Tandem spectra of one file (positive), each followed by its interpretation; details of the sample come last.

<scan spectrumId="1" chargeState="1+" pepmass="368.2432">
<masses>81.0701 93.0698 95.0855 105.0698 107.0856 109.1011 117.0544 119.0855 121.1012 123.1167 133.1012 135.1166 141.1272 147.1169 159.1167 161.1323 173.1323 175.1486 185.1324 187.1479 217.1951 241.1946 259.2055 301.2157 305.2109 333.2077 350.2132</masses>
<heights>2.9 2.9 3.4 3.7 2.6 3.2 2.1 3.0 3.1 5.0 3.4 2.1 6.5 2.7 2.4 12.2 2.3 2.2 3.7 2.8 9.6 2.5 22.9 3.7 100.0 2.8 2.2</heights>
<ion>"" "" "" "" "" "" "" "" "" "C9H15+" "" "" "C9H17O+" "" "" "C12H17+" "" "" "" "" "C16H25+" "" "C18H27O+" "" "C19H29O3+" "" ""</ion>
</scan>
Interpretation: Ion C20H34NO5+, likely [M+NH4]+ of C20H30O5; structure open. (p = 0.99). RT = 10.0 min

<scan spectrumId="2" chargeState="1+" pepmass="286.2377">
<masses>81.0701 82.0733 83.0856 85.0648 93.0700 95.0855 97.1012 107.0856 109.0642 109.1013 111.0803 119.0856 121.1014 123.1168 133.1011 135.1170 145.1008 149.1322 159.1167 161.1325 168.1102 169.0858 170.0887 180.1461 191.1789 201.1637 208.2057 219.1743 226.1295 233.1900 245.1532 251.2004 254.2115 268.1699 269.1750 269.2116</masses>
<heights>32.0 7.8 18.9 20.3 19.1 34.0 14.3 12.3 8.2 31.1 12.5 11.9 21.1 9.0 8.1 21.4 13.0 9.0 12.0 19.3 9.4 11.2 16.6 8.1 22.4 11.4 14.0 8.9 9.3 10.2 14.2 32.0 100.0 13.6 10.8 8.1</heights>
<ion>"C6H9+" "" "C6H11+" "C5H9O+" "C7H9+" "C7H11+" "C7H13+" "C8H11+" "C7H9O+" "C8H13+" "C7H11O+" "C9H11+" "C9H13+" "C9H15+" "C10H13+" "C10H15+" "C11H13+" "C11H17+" "" "" "" "" "" "" "C14H23+" "C15H21+" "C14H26N+" "C15H23O+" "" "C16H25O+" "" "C16H27O2+" "C15H28NO2+" "" "" "C16H29O3+"</ion>
</scan>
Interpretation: The ion is C16H32NO3+. (p = 0.99). RT = 10.0 min

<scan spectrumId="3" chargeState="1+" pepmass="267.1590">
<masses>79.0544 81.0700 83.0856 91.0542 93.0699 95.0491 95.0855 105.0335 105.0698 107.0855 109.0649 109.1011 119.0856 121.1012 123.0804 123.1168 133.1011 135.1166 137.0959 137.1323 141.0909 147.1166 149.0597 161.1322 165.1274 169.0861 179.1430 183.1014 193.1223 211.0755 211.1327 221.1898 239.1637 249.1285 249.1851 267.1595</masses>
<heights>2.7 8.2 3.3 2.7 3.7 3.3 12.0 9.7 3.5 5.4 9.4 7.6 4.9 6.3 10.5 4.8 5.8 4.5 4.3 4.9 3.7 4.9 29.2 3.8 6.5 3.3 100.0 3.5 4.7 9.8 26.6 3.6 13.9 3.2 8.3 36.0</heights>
<ion>"" "C6H9+" "" "" "" "" "C7H11+" "C7H5O+" "" "C8H11+" "C7H9O+" "C8H13+" "C9H11+" "C9H13+" "C8H11O+" "C9H15+" "C10H13+" "C10H15+" "C9H13O+" "C10H17+" "" "C11H15+" "C9H9O2+" "" "C11H17O+" "" "C12H19O+" "" "C12H17O2+" "" "C12H19O3+" "" "C14H23O3+" "" "" "C15H23O4+ precursor"</ion>
</scan>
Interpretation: The ion is C15H23O4+. (p = 1.00). RT = 10.0 min

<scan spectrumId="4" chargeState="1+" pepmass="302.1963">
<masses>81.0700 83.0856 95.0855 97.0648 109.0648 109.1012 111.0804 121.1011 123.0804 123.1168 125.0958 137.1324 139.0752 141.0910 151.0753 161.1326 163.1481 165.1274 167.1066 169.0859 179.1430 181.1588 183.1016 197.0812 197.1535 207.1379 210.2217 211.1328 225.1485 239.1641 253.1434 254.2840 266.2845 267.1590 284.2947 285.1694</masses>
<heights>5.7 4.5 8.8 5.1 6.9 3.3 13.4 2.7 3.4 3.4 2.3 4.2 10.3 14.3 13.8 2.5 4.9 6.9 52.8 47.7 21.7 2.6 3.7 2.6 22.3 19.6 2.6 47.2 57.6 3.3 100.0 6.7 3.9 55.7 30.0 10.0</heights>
<ion>"C6H9+" "C6H11+" "C7H11+" "C6H9O+" "C7H9O+" "" "C7H11O+" "" "" "" "" "C10H17+" "C8H11O2+" "C8H13O2+" "C9H11O2+" "" "C12H19+" "C11H17O+" "C10H15O2+" "C9H13O3+" "C12H19O+" "" "" "" "C12H21O2+" "C13H19O2+" "" "C12H19O3+" "C13H21O3+" "" "C14H21O4+" "" "" "C15H23O4+" "" "C15H25O5+"</ion>
</scan>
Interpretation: The ion is C15H28NO5+. (p = 1.00). RT = 10.0 min

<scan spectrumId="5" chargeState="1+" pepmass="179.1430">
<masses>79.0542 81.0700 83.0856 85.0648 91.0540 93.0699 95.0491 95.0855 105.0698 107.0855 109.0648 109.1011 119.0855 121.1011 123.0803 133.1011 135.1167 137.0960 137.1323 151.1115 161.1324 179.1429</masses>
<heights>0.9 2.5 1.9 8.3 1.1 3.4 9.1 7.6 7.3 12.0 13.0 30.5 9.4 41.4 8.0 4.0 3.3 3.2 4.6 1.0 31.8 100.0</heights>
<ion>"" "C6H9+" "C6H11+" "C5H9O+" "" "C7H9+" "C6H7O+" "C7H11+" "C8H9+" "C8H11+" "C7H9O+" "C8H13+" "C9H11+" "C9H13+" "C8H11O+" "C10H13+" "C10H15+" "C9H13O+" "C10H17+" "" "C12H17+" "C12H19O+ precursor"</ion>
</scan>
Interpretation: The ion is C12H19O+. (p = 1.00). RT = 10.0 min

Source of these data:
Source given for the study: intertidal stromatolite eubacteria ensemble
Acquired on: Q Exactive
Study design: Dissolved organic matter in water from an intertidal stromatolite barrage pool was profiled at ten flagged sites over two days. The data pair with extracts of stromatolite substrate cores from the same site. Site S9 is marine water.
Setting: stromatolite barrage pool
Site: S1
Method: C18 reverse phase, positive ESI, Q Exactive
Material: pool water (dissolved organic matter)
Extract: methanol (100%)
Study: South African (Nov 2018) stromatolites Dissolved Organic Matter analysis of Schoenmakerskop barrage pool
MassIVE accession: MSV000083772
